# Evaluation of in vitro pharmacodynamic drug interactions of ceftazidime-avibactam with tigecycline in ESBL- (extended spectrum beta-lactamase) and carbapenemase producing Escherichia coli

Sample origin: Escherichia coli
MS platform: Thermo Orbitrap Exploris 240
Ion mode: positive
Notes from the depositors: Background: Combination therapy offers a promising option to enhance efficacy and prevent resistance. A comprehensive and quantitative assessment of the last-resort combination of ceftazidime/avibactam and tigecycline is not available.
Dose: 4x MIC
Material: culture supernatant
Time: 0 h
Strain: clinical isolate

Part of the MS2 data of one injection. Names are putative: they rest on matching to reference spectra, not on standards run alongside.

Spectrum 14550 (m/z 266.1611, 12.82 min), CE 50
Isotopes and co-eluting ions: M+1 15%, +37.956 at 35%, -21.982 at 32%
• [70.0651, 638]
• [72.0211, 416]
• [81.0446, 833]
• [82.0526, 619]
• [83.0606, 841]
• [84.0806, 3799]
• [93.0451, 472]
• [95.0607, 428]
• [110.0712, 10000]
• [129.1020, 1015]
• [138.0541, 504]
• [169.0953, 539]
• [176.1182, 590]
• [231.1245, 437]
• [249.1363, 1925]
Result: Ion formula C12H20N5O2+; adduct and structure open. Class: Carboxylic acids and derivatives.
Peaks:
  231.1245 C12H15N4O+ (loss of H2O + NH3)
  176.1182 C10H14N3+ (loss of C2H6N2O2)
  138.0541 C7H8NO2+
  129.1020 C6H13N2O+
  110.0712 C5H8N3+
  95.0607 C5H7N2+
  93.0451 C5H5N2+
  84.0806 C5H10N+
  83.0606 C4H7N2+
  81.0446 C4H5N2+
  70.0651 C4H8N+

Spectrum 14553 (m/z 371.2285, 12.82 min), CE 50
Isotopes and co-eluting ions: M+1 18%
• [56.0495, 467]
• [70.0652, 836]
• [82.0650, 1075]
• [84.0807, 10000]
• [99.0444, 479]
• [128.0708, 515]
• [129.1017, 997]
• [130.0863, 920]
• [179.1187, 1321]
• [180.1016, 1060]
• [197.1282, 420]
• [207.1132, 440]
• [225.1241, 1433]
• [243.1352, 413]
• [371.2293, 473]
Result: Best ion formula, uncertain: C17H31N4O5+. Class: Carboxylic acids and derivatives.
Peaks:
  371.2293 C17H31N4O5+ (precursor)
  225.1241 C11H17N2O3+
  207.1132 C11H15N2O2+
  197.1282 C10H17N2O2+
  180.1016 C10H14NO2+
  130.0863 C6H12NO2+
  129.1017 C6H13N2O+
  128.0708 C6H10NO2+
  99.0444 C5H7O2+
  84.0807 C5H10N+
  82.0650 C5H8N+
  70.0652 C4H8N+
  56.0495 C3H6N+

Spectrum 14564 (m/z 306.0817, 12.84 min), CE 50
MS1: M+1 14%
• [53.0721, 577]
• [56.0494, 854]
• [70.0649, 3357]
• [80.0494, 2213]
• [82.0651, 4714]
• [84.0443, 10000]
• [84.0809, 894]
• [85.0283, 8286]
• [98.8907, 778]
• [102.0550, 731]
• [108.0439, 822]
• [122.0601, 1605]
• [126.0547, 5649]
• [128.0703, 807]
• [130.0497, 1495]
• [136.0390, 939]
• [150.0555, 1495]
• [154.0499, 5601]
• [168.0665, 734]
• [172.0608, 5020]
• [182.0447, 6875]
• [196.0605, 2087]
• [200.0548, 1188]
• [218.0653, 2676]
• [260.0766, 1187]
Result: Likely formula C11H15NO9 ([M+H]+, ion C11H16NO9+). Class: Carboxylic acids and derivatives.
Peaks:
  260.0766 C10H14NO7+ (loss of CH2O2)
  218.0653 C8H12NO6+ (loss of C3H4O3)
  200.0548 C8H10NO5+
  196.0605 C9H10NO4+
  182.0447 C8H8NO4+
  172.0608 C7H10NO4+
  154.0499 C7H8NO3+
  150.0555 C8H8NO2+
  136.0390 C7H6NO2+
  130.0497 C5H8NO3+
  128.0703 C6H10NO2+
  126.0547 C6H8NO2+
  122.0601 C7H8NO+
  108.0439 C6H6NO+
  102.0550 C4H8NO2+
  85.0283 C4H5O2+
  84.0809 C5H10N+
  84.0443 C4H6NO+
  82.0651 C5H8N+
  80.0494 C5H6N+
  70.0649 C4H8N+
  56.0494 C3H6N+

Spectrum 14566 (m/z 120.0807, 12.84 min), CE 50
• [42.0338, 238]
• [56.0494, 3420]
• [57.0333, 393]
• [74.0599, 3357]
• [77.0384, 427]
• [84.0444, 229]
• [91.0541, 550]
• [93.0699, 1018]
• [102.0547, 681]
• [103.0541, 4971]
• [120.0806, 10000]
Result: Ion formula C8H10N+; adduct and structure open. Possibly formed in the source.
Peaks:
  120.0806 C8H10N+ (precursor)
  103.0541 C8H7+ (loss of NH3)
  93.0699 C7H9+ (loss of HCN)
  91.0541 C7H7+ (loss of CH3N)
  77.0384 C6H5+ (loss of C2H5N)
  56.0494 C3H6N+ (loss of C5H4)
  42.0338 C2H4N+ (loss of C6H6)

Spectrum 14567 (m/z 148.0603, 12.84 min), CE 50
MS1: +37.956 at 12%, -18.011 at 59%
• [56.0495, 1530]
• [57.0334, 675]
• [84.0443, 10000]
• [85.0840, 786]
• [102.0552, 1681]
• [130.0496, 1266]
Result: Ion formula C5H10NO4+; adduct and structure open. Class: Carboxylic acids and derivatives. Possibly formed in the source.
Peaks:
  130.0496 C5H8NO3+ (loss of H2O)
  102.0552 C4H8NO2+ (loss of CH2O2)
  84.0443 C4H6NO+ (loss of CH2O2 + H2O)
  57.0334 C3H5O+ (loss of C2H5NO3)
  56.0495 C3H6N+ (loss of C2H4O4)

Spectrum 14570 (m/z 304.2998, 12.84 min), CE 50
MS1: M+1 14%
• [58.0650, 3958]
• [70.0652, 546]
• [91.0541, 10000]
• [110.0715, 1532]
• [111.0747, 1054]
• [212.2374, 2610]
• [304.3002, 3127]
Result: Ion formula C21H38N+; adduct and structure open. Class: Benzene and substituted derivatives.
Peaks:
  304.3002 C21H38N+ (precursor)
  212.2374 C14H30N+ (loss of C7H8)
  91.0541 C7H7+
  70.0652 C4H8N+
  58.0650 C3H8N+

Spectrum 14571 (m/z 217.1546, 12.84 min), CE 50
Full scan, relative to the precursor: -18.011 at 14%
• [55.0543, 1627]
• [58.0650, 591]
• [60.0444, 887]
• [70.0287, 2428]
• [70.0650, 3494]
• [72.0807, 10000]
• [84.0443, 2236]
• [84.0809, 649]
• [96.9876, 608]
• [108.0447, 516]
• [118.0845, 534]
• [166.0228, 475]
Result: Likely formula C10H20N2O3 ([M+H]+, ion C10H21N2O3+). Class: Carboxylic acids and derivatives.
Peaks:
  108.0447 C6H6NO+
  84.0809 C5H10N+
  84.0443 C4H6NO+
  72.0807 C4H10N+
  70.0650 C4H8N+
  70.0287 C3H4NO+
  60.0444 C2H6NO+
  58.0650 C3H8N+
  55.0543 C4H7+

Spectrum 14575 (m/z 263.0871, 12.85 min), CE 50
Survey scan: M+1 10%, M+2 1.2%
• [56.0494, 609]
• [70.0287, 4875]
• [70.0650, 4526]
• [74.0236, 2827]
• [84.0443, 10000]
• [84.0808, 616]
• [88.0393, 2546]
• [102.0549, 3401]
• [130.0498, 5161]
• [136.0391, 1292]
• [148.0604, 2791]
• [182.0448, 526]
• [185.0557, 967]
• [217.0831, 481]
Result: Likely formula C9H14N2O7 ([M+H]+, ion C9H15N2O7+).
Structure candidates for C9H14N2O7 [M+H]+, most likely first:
  25% beta-Asp-Glu, NC(CC(=O)NC(CCC(=O)O)C(=O)O)C(=O)O
  7% Glutamylaspartate, NC(CCC(=O)NC(CC(=O)O)C(=O)O)C(=O)O
  5% Asp-Glu, NC(CC(=O)O)C(=O)NC(CCC(=O)O)C(=O)O
  3% NC(CCC(=O)O)C(=O)NC(CC(=O)O)C(=O)O
  60% other
Peaks:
  185.0557 C7H9N2O4+ (loss of C2H6O3)
  182.0448 C8H8NO4+ (loss of CH7NO3)
  148.0604 C5H10NO4+
  136.0391 C7H6NO2+
  130.0498 C5H8NO3+
  102.0549 C4H8NO2+
  88.0393 C3H6NO2+
  84.0808 C5H10N+
  84.0443 C4H6NO+
  74.0236 C2H4NO2+
  70.0650 C4H8N+
  70.0287 C3H4NO+
  56.0494 C3H6N+

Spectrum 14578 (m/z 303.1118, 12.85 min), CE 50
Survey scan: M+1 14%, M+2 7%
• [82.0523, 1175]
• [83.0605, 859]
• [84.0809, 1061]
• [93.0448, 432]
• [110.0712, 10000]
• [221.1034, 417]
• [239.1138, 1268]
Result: Likely formula C11H18N4O4S ([M+H]+, ion C11H19N4O4S+). Class: Carboxylic acids and derivatives.
Structure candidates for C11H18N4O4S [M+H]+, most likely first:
  25% CS(=O)CCC(NC(=O)C(N)Cc1cnc[nH]1)C(=O)O
  75% other
Peaks:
  239.1138 C10H15N4O3+ (loss of CH4OS)
  221.1034 C10H13N4O2+ (loss of CH6O2S)
  110.0712 C5H8N3+
  93.0448 C5H5N2+
  84.0809 C5H10N+
  83.0605 C4H7N2+

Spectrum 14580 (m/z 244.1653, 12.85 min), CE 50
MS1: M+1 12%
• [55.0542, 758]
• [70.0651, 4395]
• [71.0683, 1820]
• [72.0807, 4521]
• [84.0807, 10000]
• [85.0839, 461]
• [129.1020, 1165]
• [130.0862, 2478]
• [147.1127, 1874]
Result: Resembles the [M+H]+ spectrum of Lysyl-Isoleucine (CCC(C)C(NC(=O)C(N)CCCCN)C(=O)O, m/z 260.1969); the precursor differs by -CH4. (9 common, 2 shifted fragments) So [M+H]+ of C11H21N3O3. The link is tentative.
Peaks:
  147.1127 C6H15N2O2+ (loss of C5H7NO)
  130.0862 C6H12NO2+
  129.1020 C6H13N2O+
  84.0807 C5H10N+
  72.0807 C4H10N+
  70.0651 C4H8N+

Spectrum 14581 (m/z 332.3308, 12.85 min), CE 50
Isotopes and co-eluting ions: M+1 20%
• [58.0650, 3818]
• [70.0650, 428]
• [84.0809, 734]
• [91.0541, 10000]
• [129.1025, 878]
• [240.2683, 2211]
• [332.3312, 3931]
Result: Ion formula C23H42N+; adduct and structure open. Class: Benzene and substituted derivatives.
Peaks:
  332.3312 C23H42N+ (precursor)
  240.2683 C16H34N+ (loss of C7H8)
  91.0541 C7H7+
  84.0809 C5H10N+
  70.0650 C4H8N+
  58.0650 C3H8N+

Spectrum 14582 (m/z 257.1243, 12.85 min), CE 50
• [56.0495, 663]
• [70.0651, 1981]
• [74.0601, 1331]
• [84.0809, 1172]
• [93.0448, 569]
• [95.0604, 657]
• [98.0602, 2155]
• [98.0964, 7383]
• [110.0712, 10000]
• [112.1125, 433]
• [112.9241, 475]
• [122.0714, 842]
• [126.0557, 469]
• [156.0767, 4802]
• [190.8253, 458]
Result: Likely formula C10H16N4O4 ([M+H]+, ion C10H17N4O4+).
Structure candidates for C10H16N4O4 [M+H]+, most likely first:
  23% Thr-His, CC(O)C(N)C(=O)NC(Cc1cnc[nH]1)C(=O)O
  77% other
Peaks:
  156.0767 C6H10N3O2+
  126.0557 C6H8NO2+
  122.0714 C6H8N3+
  112.1125 C7H14N+
  110.0712 C5H8N3+
  98.0964 C6H12N+
  98.0602 C5H8NO+
  95.0604 C5H7N2+
  93.0448 C5H5N2+
  84.0809 C5H10N+
  74.0601 C3H8NO+
  70.0651 C4H8N+
  56.0495 C3H6N+

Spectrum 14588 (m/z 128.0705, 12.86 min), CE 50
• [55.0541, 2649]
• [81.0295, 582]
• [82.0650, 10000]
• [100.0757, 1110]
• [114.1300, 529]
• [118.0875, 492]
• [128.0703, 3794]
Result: Ion formula C6H10NO2+; adduct and structure open.
Structure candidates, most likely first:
  31% O=C(O)C1=NCCCC1 as [M+H]+
  7% Isoguvacine, O=C(O)C1=CCNCC1 as [M+H]+
  4% O=C(O)C1CCC(O)CN1 as [M+H-H2O]+
  4% 4-Methylene-proline, C=C1CNC(C(=O)O)C1 as [M+H]+
  54% other
Peaks:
  128.0703 C6H10NO2+ (precursor)
  100.0757 C5H10NO+ (loss of CO)
  82.0650 C5H8N+ (loss of CH2O2)
  55.0541 C4H7+ (loss of C2H3NO2)

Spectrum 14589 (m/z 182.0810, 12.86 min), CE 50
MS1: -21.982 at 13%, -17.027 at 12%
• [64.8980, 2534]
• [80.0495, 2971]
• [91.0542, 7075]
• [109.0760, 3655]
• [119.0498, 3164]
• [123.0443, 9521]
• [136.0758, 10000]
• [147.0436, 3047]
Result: Formula C9H11NO3, ion [M+H]+. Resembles Tyrosine (NC(Cc1ccc(O)cc1)C(=O)O) but not peak for peak; possibly an isomer. Compound class: Organic acids and derivatives / Carboxylic acids and derivatives.
Peaks:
  147.0436 C9H7O2+ (loss of H2O + NH3)
  136.0758 C8H10NO+ (loss of CH2O2)
  123.0443 C7H7O2+ (loss of C2H5NO)
  119.0498 C8H7O+ (loss of CH5NO2)
  91.0542 C7H7+ (loss of C2H5NO3)

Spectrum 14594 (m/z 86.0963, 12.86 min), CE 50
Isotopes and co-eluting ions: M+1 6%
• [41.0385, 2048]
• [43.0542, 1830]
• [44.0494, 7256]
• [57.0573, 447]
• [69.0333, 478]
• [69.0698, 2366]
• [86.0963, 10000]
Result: Ion formula C5H12N+; adduct and structure open. Possibly formed in the source.
Peaks:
  86.0963 C5H12N+ (precursor)
  69.0698 C5H9+ (loss of NH3)
  44.0494 C2H6N+ (loss of C3H6)
  43.0542 C3H7+ (loss of C2H5N)
  41.0385 C3H5+ (loss of C2H7N)

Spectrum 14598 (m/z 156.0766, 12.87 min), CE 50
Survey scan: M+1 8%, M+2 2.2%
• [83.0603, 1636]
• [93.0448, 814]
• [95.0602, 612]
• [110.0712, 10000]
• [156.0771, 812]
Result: Putatively histidine (C6H9N3O2, [M+H]+): NC(Cc1cnc[nH]1)C(=O)O. Compound class: Carboxylic acids and derivatives. Possibly an in-source product of 14582.
Peaks:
  156.0771 C6H10N3O2+ (precursor)
  110.0712 C5H8N3+ histidine immonium
  95.0602 C5H7N2+ (loss of CH3NO2)
  93.0448 C5H5N2+ (loss of CH5NO2)
  83.0603 C4H7N2+ (piece *Cc1cnc[nH]1)

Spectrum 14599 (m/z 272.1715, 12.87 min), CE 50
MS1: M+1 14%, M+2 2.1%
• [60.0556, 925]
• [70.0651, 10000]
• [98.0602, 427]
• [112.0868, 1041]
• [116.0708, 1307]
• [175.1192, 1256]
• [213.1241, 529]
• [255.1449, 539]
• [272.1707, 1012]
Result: Likely formula C11H21N5O3 ([M+H]+, ion C11H22N5O3+). Class: Carboxylic acids and derivatives.
Structure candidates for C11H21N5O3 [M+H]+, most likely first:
  40% NC(N)=NCCCC(N)C(=O)N1CCCC1C(=O)O
  7% Prolylarginine, N=C(N)NCCCC(NC(=O)C1CCCN1)C(=O)O
  53% other
Peaks:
  272.1707 C11H22N5O3+ (precursor)
  255.1449 C11H19N4O3+ (loss of NH3)
  213.1241 C10H17N2O3+ (loss of CH5N3)
  175.1192 C6H15N4O2+ (loss of C5H7NO)
  116.0708 C5H10NO2+
  112.0868 C5H10N3+
  98.0602 C5H8NO+
  70.0651 C4H8N+

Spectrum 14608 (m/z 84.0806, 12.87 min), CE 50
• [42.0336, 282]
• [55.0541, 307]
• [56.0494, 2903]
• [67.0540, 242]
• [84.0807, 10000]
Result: Ion formula C5H10N+; adduct and structure open.
Peaks:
  84.0807 C5H10N+ (precursor)
  67.0540 C5H7+ (loss of NH3)
  56.0494 C3H6N+ (loss of C2H4)
  55.0541 C4H7+ (loss of CH3N)
  42.0336 C2H4N+ (loss of C3H6)
